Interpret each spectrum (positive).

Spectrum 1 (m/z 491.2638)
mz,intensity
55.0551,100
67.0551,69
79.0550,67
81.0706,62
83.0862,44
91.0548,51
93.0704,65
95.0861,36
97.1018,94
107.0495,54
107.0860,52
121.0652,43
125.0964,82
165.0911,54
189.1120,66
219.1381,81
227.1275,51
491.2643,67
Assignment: Ion formula C27H39O8+; adduct and structure open. Confidence 0.93. CE 27.5.
Peak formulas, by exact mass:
  m/z 55.0551 C4H7+
  m/z 67.0551 C5H7+
  m/z 79.0550 C6H7+
  m/z 81.0706 C6H9+
  m/z 83.0862 C6H11+
  m/z 91.0548 C7H7+
  m/z 93.0704 C7H9+
  m/z 95.0861 C7H11+
  m/z 97.1018 C7H13+
  m/z 107.0495 C7H7O+
  m/z 107.0860 C8H11+
  m/z 121.0652 C8H9O+
  m/z 125.0964 C8H13O+
  m/z 165.0911 C10H13O2+
  m/z 189.1120 C9H17O4+
  m/z 219.1381 C14H19O2+
  m/z 227.1275 C12H19O4+
  m/z 491.2643 C27H39O8+ precursor

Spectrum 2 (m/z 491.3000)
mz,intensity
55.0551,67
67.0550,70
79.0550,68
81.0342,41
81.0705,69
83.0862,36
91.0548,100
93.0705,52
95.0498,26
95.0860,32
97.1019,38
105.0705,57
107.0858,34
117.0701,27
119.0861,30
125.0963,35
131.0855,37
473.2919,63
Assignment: Ion formula C28H43O7+; adduct and structure open. Confidence 0.93. CE 27.5.
Peak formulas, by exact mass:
  m/z 55.0551 C4H7+
  m/z 67.0550 C5H7+
  m/z 79.0550 C6H7+
  m/z 81.0342 C5H5O+
  m/z 81.0705 C6H9+
  m/z 83.0862 C6H11+
  m/z 91.0548 C7H7+
  m/z 93.0705 C7H9+
  m/z 95.0498 C6H7O+
  m/z 95.0860 C7H11+
  m/z 97.1019 C7H13+
  m/z 105.0705 C8H9+
  m/z 107.0858 C8H11+
  m/z 117.0701 C9H9+
  m/z 119.0861 C9H11+
  m/z 125.0963 C8H13O+
  m/z 131.0855 C10H11+
  m/z 473.2919 C28H41O6+ (H2O lost)

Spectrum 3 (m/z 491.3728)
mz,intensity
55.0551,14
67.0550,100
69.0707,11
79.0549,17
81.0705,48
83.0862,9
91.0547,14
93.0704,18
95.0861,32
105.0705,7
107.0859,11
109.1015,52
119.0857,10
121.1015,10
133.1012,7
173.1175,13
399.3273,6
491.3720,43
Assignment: Ion formula C30H51O5+; adduct and structure open. Confidence 0.98. CE 27.5.
Peak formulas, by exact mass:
  m/z 55.0551 C4H7+
  m/z 67.0550 C5H7+
  m/z 69.0707 C5H9+
  m/z 79.0549 C6H7+
  m/z 81.0705 C6H9+
  m/z 83.0862 C6H11+
  m/z 91.0547 C7H7+
  m/z 93.0704 C7H9+
  m/z 95.0861 C7H11+
  m/z 105.0705 C8H9+
  m/z 107.0859 C8H11+
  m/z 109.1015 C8H13+
  m/z 119.0857 C9H11+
  m/z 121.1015 C9H13+
  m/z 133.1012 C10H13+
  m/z 173.1175 C9H17O3+
  m/z 399.3273 C27H43O2+ (C3H8O3 lost)
  m/z 491.3720 C30H51O5+ precursor

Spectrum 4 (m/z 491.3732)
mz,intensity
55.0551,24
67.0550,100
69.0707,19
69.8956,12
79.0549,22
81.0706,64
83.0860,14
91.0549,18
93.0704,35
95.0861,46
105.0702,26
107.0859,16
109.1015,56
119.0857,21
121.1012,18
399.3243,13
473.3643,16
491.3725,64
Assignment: Ion formula C30H51O5+; adduct and structure open. Confidence 0.98. CE 27.5.
Peak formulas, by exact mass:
  m/z 55.0551 C4H7+
  m/z 67.0550 C5H7+
  m/z 69.0707 C5H9+
  m/z 79.0549 C6H7+
  m/z 81.0706 C6H9+
  m/z 83.0860 C6H11+
  m/z 91.0549 C7H7+
  m/z 93.0704 C7H9+
  m/z 95.0861 C7H11+
  m/z 105.0702 C8H9+
  m/z 107.0859 C8H11+
  m/z 109.1015 C8H13+
  m/z 119.0857 C9H11+
  m/z 121.1012 C9H13+
  m/z 473.3643 C30H49O4+ (H2O lost)
  m/z 491.3725 C30H51O5+ precursor

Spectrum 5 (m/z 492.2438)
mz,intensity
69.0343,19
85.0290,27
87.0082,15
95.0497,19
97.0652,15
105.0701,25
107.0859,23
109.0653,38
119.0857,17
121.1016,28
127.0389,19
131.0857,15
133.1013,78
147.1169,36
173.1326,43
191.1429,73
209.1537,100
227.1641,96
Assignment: Ion formula C22H38NO11+; adduct and structure open. Confidence 0.99. CE 27.5.
Peak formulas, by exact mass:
  m/z 69.0343 C4H5O+
  m/z 85.0290 C4H5O2+
  m/z 87.0082 C3H3O3+
  m/z 95.0497 C6H7O+
  m/z 97.0652 C6H9O+
  m/z 105.0701 C8H9+
  m/z 107.0859 C8H11+
  m/z 109.0653 C7H9O+
  m/z 119.0857 C9H11+
  m/z 121.1016 C9H13+
  m/z 127.0389 C6H7O3+
  m/z 131.0857 C10H11+
  m/z 133.1013 C10H13+
  m/z 147.1169 C11H15+
  m/z 173.1326 C13H17+
  m/z 191.1429 C13H19O+
  m/z 209.1537 C13H21O2+
  m/z 227.1641 C13H23O3+

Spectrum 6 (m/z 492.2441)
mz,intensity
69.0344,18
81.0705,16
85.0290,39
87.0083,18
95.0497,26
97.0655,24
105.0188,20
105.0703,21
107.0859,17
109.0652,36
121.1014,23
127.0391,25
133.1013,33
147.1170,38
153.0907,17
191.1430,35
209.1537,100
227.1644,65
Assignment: C22H38NO11+; most likely C22H34O11 as [M+NH4]+. No structure assigned. Confidence 0.96. CE 27.5.
Peak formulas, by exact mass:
  m/z 69.0344 C4H5O+
  m/z 81.0705 C6H9+
  m/z 85.0290 C4H5O2+
  m/z 87.0083 C3H3O3+
  m/z 95.0497 C6H7O+
  m/z 97.0655 C6H9O+
  m/z 105.0188 C3H5O4+
  m/z 105.0703 C8H9+
  m/z 107.0859 C8H11+
  m/z 109.0652 C7H9O+
  m/z 121.1014 C9H13+
  m/z 127.0391 C6H7O3+
  m/z 133.1013 C10H13+
  m/z 147.1170 C11H15+
  m/z 153.0907 C9H13O2+
  m/z 191.1430 C13H19O+
  m/z 209.1537 C13H21O2+
  m/z 227.1644 C13H23O3+

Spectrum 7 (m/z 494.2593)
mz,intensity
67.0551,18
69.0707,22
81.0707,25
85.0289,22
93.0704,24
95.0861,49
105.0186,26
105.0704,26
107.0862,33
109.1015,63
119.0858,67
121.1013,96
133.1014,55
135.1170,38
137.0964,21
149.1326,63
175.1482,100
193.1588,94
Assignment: C22H40NO11+; most likely C22H36O11 as [M+NH4]+. No structure assigned. Confidence 0.94. CE 27.5.
Peak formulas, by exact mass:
  m/z 67.0551 C5H7+
  m/z 69.0707 C5H9+
  m/z 81.0707 C6H9+
  m/z 85.0289 C4H5O2+
  m/z 93.0704 C7H9+
  m/z 95.0861 C7H11+
  m/z 105.0186 C3H5O4+
  m/z 105.0704 C8H9+
  m/z 107.0862 C8H11+
  m/z 109.1015 C8H13+
  m/z 119.0858 C9H11+
  m/z 121.1013 C9H13+
  m/z 133.1014 C10H13+
  m/z 135.1170 C10H15+
  m/z 137.0964 C9H13O+
  m/z 149.1326 C11H17+
  m/z 175.1482 C13H19+
  m/z 193.1588 C13H21O+

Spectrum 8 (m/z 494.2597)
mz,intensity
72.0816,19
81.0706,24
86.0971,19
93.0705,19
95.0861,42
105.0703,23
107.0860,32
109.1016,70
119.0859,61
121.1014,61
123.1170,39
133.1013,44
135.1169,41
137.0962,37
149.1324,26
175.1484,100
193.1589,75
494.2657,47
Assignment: C22H40NO11+; most likely C22H36O11 as [M+NH4]+. No structure assigned. Confidence 0.94. CE 27.5.
Peak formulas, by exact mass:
  m/z 81.0706 C6H9+
  m/z 93.0705 C7H9+
  m/z 95.0861 C7H11+
  m/z 105.0703 C8H9+
  m/z 107.0860 C8H11+
  m/z 109.1016 C8H13+
  m/z 119.0859 C9H11+
  m/z 121.1014 C9H13+
  m/z 123.1170 C9H15+
  m/z 133.1013 C10H13+
  m/z 135.1169 C10H15+
  m/z 137.0962 C9H13O+
  m/z 149.1324 C11H17+
  m/z 175.1484 C13H19+
  m/z 193.1589 C13H21O+
  m/z 494.2657 C22H40NO11+ precursor

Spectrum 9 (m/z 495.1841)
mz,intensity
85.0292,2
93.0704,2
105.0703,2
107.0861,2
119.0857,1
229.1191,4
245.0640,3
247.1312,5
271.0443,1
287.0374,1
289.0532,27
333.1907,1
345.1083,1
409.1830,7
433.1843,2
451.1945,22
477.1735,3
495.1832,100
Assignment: C22H32NaO11+; most likely C22H32O11 as [M+Na]+. No structure assigned. Confidence 0.94. CE 27.5.
Peak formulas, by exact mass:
  m/z 85.0292 C4H5O2+
  m/z 93.0704 C7H9+
  m/z 105.0703 C8H9+
  m/z 107.0861 C8H11+
  m/z 119.0857 C9H11+
  m/z 245.0640 C8H14NaO7+
  m/z 247.1312 C13H20NaO3+
  m/z 287.0374 C9H12NaO9+
  m/z 289.0532 C9H14NaO9+
  m/z 333.1907 C16H29O7+
  m/z 409.1830 C19H30NaO8+ (C3H2O3 lost)
  m/z 433.1843 C21H30NaO8+ (CH2O3 lost)
  m/z 451.1945 C21H32NaO9+ (CO2 lost)
  m/z 477.1735 C22H30NaO10+ (H2O lost)
  m/z 495.1832 C22H32NaO11+ precursor

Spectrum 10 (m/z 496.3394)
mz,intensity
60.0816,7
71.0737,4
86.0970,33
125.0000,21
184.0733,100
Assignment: [M+H]+ of LPC 16:0, C24H50NO7P (rule-based lipid annotation). CE 27.5.
Peak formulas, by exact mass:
  m/z 60.0816 C3H10N+
  m/z 86.0970 C5H12N+
  m/z 125.0000 C2H6O4P+
  m/z 184.0733 C5H15NO4P+

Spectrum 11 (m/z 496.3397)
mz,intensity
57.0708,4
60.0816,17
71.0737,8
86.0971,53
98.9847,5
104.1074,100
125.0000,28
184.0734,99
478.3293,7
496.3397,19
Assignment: Lipid: LPC 16:0 (C24H50NO7P, [M+H]+). CE 27.5.
Peak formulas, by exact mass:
  m/z 60.0816 C3H10N+
  m/z 86.0971 C5H12N+
  m/z 98.9847 H4O4P+
  m/z 104.1074 C5H14NO+
  m/z 125.0000 C2H6O4P+
  m/z 184.0734 C5H15NO4P+
  m/z 478.3293 C24H49NO6P+ (H2O lost)
  m/z 496.3397 C24H51NO7P+ precursor

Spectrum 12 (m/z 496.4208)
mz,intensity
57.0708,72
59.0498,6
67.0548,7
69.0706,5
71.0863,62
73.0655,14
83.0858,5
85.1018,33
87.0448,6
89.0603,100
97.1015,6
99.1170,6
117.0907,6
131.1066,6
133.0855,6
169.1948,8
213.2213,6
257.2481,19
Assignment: C26H58NO7+; most likely C26H54O7 as [M+NH4]+. No structure assigned. Likely class: Organooxygen compounds. Confidence 0.95. CE 27.5.
Peak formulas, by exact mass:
  m/z 57.0708 C4H9+
  m/z 59.0498 C3H7O+
  m/z 67.0548 C5H7+
  m/z 69.0706 C5H9+
  m/z 71.0863 C5H11+
  m/z 73.0655 C4H9O+
  m/z 83.0858 C6H11+
  m/z 85.1018 C6H13+
  m/z 87.0448 C4H7O2+
  m/z 97.1015 C7H13+
  m/z 99.1170 C7H15+
  m/z 117.0907 C6H13O2+
  m/z 131.1066 C7H15O2+
  m/z 169.1948 C12H25+
  m/z 213.2213 C14H29O+
  m/z 257.2481 C16H33O2+
Candidates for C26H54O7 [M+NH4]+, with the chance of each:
  3,6,9,12,15,18-Hexaoxadotriacontan-1-ol, CCCCCCCCCCCCCCOCCOCCOCCOCCOCCOCCO 0.30
  CCCCCCCCCCCCOCCOCCOCCOCCOCCOCCOCC 0.04
  not listed 0.66

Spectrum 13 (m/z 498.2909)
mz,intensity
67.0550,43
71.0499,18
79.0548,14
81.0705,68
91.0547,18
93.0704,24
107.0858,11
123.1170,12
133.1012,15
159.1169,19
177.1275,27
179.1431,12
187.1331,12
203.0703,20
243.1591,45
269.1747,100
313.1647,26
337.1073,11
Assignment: C22H44NO11+; most likely C22H40O11 as [M+NH4]+. No structure assigned. Confidence 0.94. CE 27.5.
Peak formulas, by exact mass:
  m/z 67.0550 C5H7+
  m/z 71.0499 C4H7O+
  m/z 79.0548 C6H7+
  m/z 81.0705 C6H9+
  m/z 91.0547 C7H7+
  m/z 93.0704 C7H9+
  m/z 107.0858 C8H11+
  m/z 123.1170 C9H15+
  m/z 133.1012 C10H13+
  m/z 159.1169 C12H15+
  m/z 177.1275 C12H17O+
  m/z 179.1431 C12H19O+
  m/z 187.1331 C10H19O3+
  m/z 203.0703 C12H11O3+
  m/z 243.1591 C13H23O4+
  m/z 269.1747 C15H25O4+

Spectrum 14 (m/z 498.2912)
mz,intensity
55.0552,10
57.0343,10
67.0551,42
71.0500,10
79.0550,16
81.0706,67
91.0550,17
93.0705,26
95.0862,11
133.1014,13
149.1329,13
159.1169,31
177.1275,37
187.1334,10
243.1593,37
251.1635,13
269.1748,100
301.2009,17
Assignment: C22H44NO11+; most likely C22H40O11 as [M+NH4]+. No structure assigned. Confidence 0.96. CE 27.5.
Peak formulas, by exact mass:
  m/z 55.0552 C4H7+
  m/z 57.0343 C3H5O+
  m/z 67.0551 C5H7+
  m/z 71.0500 C4H7O+
  m/z 79.0550 C6H7+
  m/z 81.0706 C6H9+
  m/z 91.0550 C7H7+
  m/z 93.0705 C7H9+
  m/z 95.0862 C7H11+
  m/z 133.1014 C10H13+
  m/z 149.1329 C11H17+
  m/z 159.1169 C12H15+
  m/z 177.1275 C12H17O+
  m/z 187.1334 C10H19O3+
  m/z 243.1593 C13H23O4+
  m/z 269.1748 C15H25O4+
  m/z 301.2009 C16H29O5+

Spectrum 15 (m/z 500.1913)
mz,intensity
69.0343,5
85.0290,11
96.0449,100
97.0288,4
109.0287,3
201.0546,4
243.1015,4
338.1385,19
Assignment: Level 4: C26H30NO9+. CE 27.5.
Peak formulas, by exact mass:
  m/z 69.0343 C4H5O+
  m/z 85.0290 C4H5O2+
  m/z 96.0449 C5H6NO+
  m/z 243.1015 C15H15O3+
  m/z 338.1385 C20H20NO4+

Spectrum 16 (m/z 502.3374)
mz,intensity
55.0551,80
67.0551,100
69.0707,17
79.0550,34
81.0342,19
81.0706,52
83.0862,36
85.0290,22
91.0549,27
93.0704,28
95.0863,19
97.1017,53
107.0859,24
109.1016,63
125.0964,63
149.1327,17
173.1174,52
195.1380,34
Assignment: C26H48NO8+; most likely C26H44O8 as [M+NH4]+. No structure assigned. Confidence 0.92. CE 27.5.
Peak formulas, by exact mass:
  m/z 55.0551 C4H7+
  m/z 67.0551 C5H7+
  m/z 69.0707 C5H9+
  m/z 79.0550 C6H7+
  m/z 81.0342 C5H5O+
  m/z 81.0706 C6H9+
  m/z 83.0862 C6H11+
  m/z 85.0290 C4H5O2+
  m/z 91.0549 C7H7+
  m/z 93.0704 C7H9+
  m/z 95.0863 C7H11+
  m/z 97.1017 C7H13+
  m/z 107.0859 C8H11+
  m/z 109.1016 C8H13+
  m/z 125.0964 C8H13O+
  m/z 149.1327 C11H17+
  m/z 173.1174 C9H17O3+
  m/z 195.1380 C12H19O2+

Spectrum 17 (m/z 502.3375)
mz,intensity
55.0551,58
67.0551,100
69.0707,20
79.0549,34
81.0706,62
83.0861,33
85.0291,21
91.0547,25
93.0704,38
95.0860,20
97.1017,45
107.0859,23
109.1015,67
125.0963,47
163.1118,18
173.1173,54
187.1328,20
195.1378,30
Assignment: C26H48NO8+; most likely C26H44O8 as [M+NH4]+. No structure assigned. Confidence 0.92. CE 27.5.
Peak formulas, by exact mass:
  m/z 55.0551 C4H7+
  m/z 67.0551 C5H7+
  m/z 69.0707 C5H9+
  m/z 79.0549 C6H7+
  m/z 81.0706 C6H9+
  m/z 83.0861 C6H11+
  m/z 85.0291 C4H5O2+
  m/z 91.0547 C7H7+
  m/z 93.0704 C7H9+
  m/z 95.0860 C7H11+
  m/z 97.1017 C7H13+
  m/z 107.0859 C8H11+
  m/z 109.1015 C8H13+
  m/z 125.0963 C8H13O+
  m/z 163.1118 C11H15O+
  m/z 173.1173 C9H17O3+
  m/z 187.1328 C10H19O3+
  m/z 195.1378 C12H19O2+

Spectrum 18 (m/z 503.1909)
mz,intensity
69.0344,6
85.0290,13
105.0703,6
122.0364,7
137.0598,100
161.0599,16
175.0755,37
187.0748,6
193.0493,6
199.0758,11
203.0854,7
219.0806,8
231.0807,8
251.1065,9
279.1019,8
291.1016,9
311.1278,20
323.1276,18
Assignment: Ion formula C26H31O10+; adduct and structure open. Likely class: 2-arylbenzofuran flavonoids. Confidence 1.00. CE 27.5.
Peak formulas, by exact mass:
  m/z 69.0344 C4H5O+
  m/z 85.0290 C4H5O2+
  m/z 105.0703 C8H9+
  m/z 137.0598 C8H9O2+
  m/z 161.0599 C10H9O2+
  m/z 175.0755 C11H11O2+
  m/z 187.0748 C12H11O2+
  m/z 193.0493 C10H9O4+
  m/z 199.0758 C13H11O2+
  m/z 203.0854 C16H11+
  m/z 219.0806 C16H11O+
  m/z 231.0807 C17H11O+
  m/z 251.1065 C17H15O2+
  m/z 279.1019 C18H15O3+
  m/z 291.1016 C19H15O3+
  m/z 311.1278 C19H19O4+
  m/z 323.1276 C20H19O4+

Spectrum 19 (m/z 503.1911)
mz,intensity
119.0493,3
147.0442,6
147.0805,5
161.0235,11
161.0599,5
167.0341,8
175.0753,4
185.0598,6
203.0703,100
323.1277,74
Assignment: Ion formula C26H31O10+; adduct and structure open. Confidence 1.00. CE 27.5.
Peak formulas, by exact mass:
  m/z 147.0442 C9H7O2+
  m/z 147.0805 C10H11O+
  m/z 161.0235 C9H5O3+
  m/z 161.0599 C10H9O2+
  m/z 167.0341 C8H7O4+
  m/z 185.0598 C12H9O2+
  m/z 203.0703 C12H11O3+
  m/z 323.1277 C20H19O4+

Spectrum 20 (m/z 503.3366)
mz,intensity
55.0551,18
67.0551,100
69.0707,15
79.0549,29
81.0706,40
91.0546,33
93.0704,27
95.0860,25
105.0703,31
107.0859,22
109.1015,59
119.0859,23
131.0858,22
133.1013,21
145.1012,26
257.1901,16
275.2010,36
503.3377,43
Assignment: Ion formula C30H47O6+; adduct and structure open. Confidence 0.99. CE 27.5.
Peak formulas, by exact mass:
  m/z 55.0551 C4H7+
  m/z 67.0551 C5H7+
  m/z 69.0707 C5H9+
  m/z 79.0549 C6H7+
  m/z 81.0706 C6H9+
  m/z 91.0546 C7H7+
  m/z 93.0704 C7H9+
  m/z 95.0860 C7H11+
  m/z 105.0703 C8H9+
  m/z 107.0859 C8H11+
  m/z 109.1015 C8H13+
  m/z 119.0859 C9H11+
  m/z 131.0858 C10H11+
  m/z 133.1013 C10H13+
  m/z 145.1012 C11H13+
  m/z 257.1901 C18H25O+
  m/z 275.2010 C18H27O2+
  m/z 503.3377 C30H47O6+ precursor

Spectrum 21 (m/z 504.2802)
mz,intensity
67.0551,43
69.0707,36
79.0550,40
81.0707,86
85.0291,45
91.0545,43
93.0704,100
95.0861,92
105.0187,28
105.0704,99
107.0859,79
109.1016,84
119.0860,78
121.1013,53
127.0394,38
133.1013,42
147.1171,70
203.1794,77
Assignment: C24H42NO10+; most likely C24H38O10 as [M+NH4]+. No structure assigned. Confidence 0.98. CE 27.5.
Peak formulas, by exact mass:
  m/z 67.0551 C5H7+
  m/z 69.0707 C5H9+
  m/z 79.0550 C6H7+
  m/z 81.0707 C6H9+
  m/z 85.0291 C4H5O2+
  m/z 91.0545 C7H7+
  m/z 93.0704 C7H9+
  m/z 95.0861 C7H11+
  m/z 105.0187 C3H5O4+
  m/z 105.0704 C8H9+
  m/z 107.0859 C8H11+
  m/z 109.1016 C8H13+
  m/z 119.0860 C9H11+
  m/z 121.1013 C9H13+
  m/z 127.0394 C6H7O3+
  m/z 133.1013 C10H13+
  m/z 147.1171 C11H15+
  m/z 203.1794 C15H23+

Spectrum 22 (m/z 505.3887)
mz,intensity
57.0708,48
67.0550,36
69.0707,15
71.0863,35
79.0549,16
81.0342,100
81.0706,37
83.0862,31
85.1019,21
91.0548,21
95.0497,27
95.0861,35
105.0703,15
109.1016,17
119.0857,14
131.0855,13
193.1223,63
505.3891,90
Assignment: Ion formula C31H53O5+; adduct and structure open. Confidence 0.97. CE 27.5.
Peak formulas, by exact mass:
  m/z 57.0708 C4H9+
  m/z 67.0550 C5H7+
  m/z 69.0707 C5H9+
  m/z 71.0863 C5H11+
  m/z 79.0549 C6H7+
  m/z 81.0342 C5H5O+
  m/z 81.0706 C6H9+
  m/z 83.0862 C6H11+
  m/z 85.1019 C6H13+
  m/z 91.0548 C7H7+
  m/z 95.0497 C6H7O+
  m/z 95.0861 C7H11+
  m/z 105.0703 C8H9+
  m/z 109.1016 C8H13+
  m/z 119.0857 C9H11+
  m/z 131.0855 C10H11+
  m/z 193.1223 C12H17O2+
  m/z 505.3891 C31H53O5+ precursor

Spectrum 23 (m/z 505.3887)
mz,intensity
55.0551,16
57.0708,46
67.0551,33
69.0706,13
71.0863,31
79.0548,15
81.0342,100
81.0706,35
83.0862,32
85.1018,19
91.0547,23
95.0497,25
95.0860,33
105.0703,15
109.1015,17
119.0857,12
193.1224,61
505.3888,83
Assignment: Ion formula C31H53O5+; adduct and structure open. Confidence 0.97. CE 27.5.
Peak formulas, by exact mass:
  m/z 55.0551 C4H7+
  m/z 57.0708 C4H9+
  m/z 67.0551 C5H7+
  m/z 69.0706 C5H9+
  m/z 71.0863 C5H11+
  m/z 79.0548 C6H7+
  m/z 81.0342 C5H5O+
  m/z 81.0706 C6H9+
  m/z 83.0862 C6H11+
  m/z 85.1018 C6H13+
  m/z 91.0547 C7H7+
  m/z 95.0497 C6H7O+
  m/z 95.0860 C7H11+
  m/z 105.0703 C8H9+
  m/z 109.1015 C8H13+
  m/z 119.0857 C9H11+
  m/z 193.1224 C12H17O2+
  m/z 505.3888 C31H53O5+ precursor

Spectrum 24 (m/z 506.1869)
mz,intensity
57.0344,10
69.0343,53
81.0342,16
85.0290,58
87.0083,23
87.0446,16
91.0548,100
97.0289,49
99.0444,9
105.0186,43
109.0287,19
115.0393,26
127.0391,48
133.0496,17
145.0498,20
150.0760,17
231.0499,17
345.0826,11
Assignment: C21H32NO13+; most likely C21H28O13 as [M+NH4]+. No structure assigned. Confidence 0.99. CE 27.5.
Peak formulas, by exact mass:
  m/z 57.0344 C3H5O+
  m/z 69.0343 C4H5O+
  m/z 81.0342 C5H5O+
  m/z 85.0290 C4H5O2+
  m/z 87.0083 C3H3O3+
  m/z 87.0446 C4H7O2+
  m/z 91.0548 C7H7+
  m/z 97.0289 C5H5O2+
  m/z 99.0444 C5H7O2+
  m/z 105.0186 C3H5O4+
  m/z 109.0287 C6H5O2+
  m/z 115.0393 C5H7O3+
  m/z 127.0391 C6H7O3+
  m/z 133.0496 C5H9O4+
  m/z 145.0498 C6H9O4+
  m/z 150.0760 C5H12NO4+
  m/z 231.0499 C9H11O7+
  m/z 345.0826 C14H17O10+

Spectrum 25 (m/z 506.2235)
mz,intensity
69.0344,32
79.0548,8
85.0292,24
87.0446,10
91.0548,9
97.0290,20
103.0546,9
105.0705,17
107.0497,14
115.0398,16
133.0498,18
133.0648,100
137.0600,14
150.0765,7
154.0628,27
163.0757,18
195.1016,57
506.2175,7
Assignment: C22H36NO12+; most likely C22H32O12 as [M+NH4]+. No structure assigned. Likely class: Organooxygen compounds. Confidence 0.94. CE 27.5.
Peak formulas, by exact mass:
  m/z 69.0344 C4H5O+
  m/z 79.0548 C6H7+
  m/z 85.0292 C4H5O2+
  m/z 87.0446 C4H7O2+
  m/z 91.0548 C7H7+
  m/z 97.0290 C5H5O2+
  m/z 103.0546 C8H7+
  m/z 105.0705 C8H9+
  m/z 107.0497 C7H7O+
  m/z 115.0398 C5H7O3+
  m/z 133.0498 C5H9O4+
  m/z 133.0648 C9H9O+
  m/z 137.0600 C8H9O2+
  m/z 150.0765 C5H12NO4+
  m/z 154.0628 C8H10O3+•
  m/z 163.0757 C10H11O2+
  m/z 195.1016 C11H15O3+
Candidates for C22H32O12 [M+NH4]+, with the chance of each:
  C=CCc1cc(OC)c(OC2OC(COC3OCC(O)(CO)C3O)C(O)C(O)C2O)c(OC)c1 (in silico) 0.12
  not listed 0.88

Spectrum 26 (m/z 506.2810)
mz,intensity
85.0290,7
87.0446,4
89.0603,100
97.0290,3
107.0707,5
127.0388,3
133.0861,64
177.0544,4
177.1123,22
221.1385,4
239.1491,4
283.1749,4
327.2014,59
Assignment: C20H44NO13+; most likely C20H40O13 as [M+NH4]+. No structure assigned. Likely class: Organooxygen compounds. Confidence 0.95. CE 27.5.
Peak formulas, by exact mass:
  m/z 85.0290 C4H5O2+
  m/z 87.0446 C4H7O2+
  m/z 89.0603 C4H9O2+
  m/z 107.0707 C4H11O3+
  m/z 133.0861 C6H13O3+
  m/z 177.0544 C10H9O3+
  m/z 177.1123 C8H17O4+
  m/z 327.2014 C14H31O8+
Candidates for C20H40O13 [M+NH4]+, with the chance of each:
  OCCOCCOCCOCCOCCOCCOCCOC1OC(CO)C(O)C(O)C1O (in silico) 0.20
  not listed 0.80

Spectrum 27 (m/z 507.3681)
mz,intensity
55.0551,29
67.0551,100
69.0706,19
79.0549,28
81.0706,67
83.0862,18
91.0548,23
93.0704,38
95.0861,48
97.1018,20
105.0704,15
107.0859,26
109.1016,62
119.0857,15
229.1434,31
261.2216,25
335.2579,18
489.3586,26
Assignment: Ion formula C30H51O6+; adduct and structure open. Confidence 0.99. CE 27.5.
Peak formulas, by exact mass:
  m/z 55.0551 C4H7+
  m/z 67.0551 C5H7+
  m/z 69.0706 C5H9+
  m/z 79.0549 C6H7+
  m/z 81.0706 C6H9+
  m/z 83.0862 C6H11+
  m/z 91.0548 C7H7+
  m/z 93.0704 C7H9+
  m/z 95.0861 C7H11+
  m/z 97.1018 C7H13+
  m/z 105.0704 C8H9+
  m/z 107.0859 C8H11+
  m/z 109.1016 C8H13+
  m/z 119.0857 C9H11+
  m/z 229.1434 C12H21O4+
  m/z 261.2216 C18H29O+
  m/z 335.2579 C21H35O3+
  m/z 489.3586 C30H49O5+ (H2O lost)

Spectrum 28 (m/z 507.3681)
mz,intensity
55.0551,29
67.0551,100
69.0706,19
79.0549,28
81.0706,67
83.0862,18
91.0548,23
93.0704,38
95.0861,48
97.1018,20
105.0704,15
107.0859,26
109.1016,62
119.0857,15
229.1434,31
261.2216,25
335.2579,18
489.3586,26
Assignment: Ion formula C30H51O6+; adduct and structure open. Confidence 0.99. CE 27.5.
Peak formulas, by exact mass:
  m/z 55.0551 C4H7+
  m/z 67.0551 C5H7+
  m/z 69.0706 C5H9+
  m/z 79.0549 C6H7+
  m/z 81.0706 C6H9+
  m/z 83.0862 C6H11+
  m/z 91.0548 C7H7+
  m/z 93.0704 C7H9+
  m/z 95.0861 C7H11+
  m/z 97.1018 C7H13+
  m/z 105.0704 C8H9+
  m/z 107.0859 C8H11+
  m/z 109.1016 C8H13+
  m/z 119.0857 C9H11+
  m/z 229.1434 C12H21O4+
  m/z 261.2216 C18H29O+
  m/z 335.2579 C21H35O3+
  m/z 489.3586 C30H49O5+ (H2O lost)

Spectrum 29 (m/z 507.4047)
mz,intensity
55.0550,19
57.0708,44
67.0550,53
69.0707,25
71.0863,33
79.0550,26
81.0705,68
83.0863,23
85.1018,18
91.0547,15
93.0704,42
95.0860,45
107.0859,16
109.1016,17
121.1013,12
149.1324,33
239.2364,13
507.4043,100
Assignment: Ion formula probably C31H55O5+. CE 27.5.
Peak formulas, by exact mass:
  m/z 55.0550 C4H7+
  m/z 57.0708 C4H9+
  m/z 67.0550 C5H7+
  m/z 69.0707 C5H9+
  m/z 71.0863 C5H11+
  m/z 79.0550 C6H7+
  m/z 81.0705 C6H9+
  m/z 83.0863 C6H11+
  m/z 85.1018 C6H13+
  m/z 91.0547 C7H7+
  m/z 93.0704 C7H9+
  m/z 95.0860 C7H11+
  m/z 107.0859 C8H11+
  m/z 109.1016 C8H13+
  m/z 121.1013 C9H13+
  m/z 149.1324 C11H17+
  m/z 507.4043 C31H55O5+ precursor

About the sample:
Species named by the depositors: Artocarpus heterophyllus
MS platform: Q Exactive
Title: Reference metabolome of Artocarpus heterophyllus, several tissues, redundant spectra removed
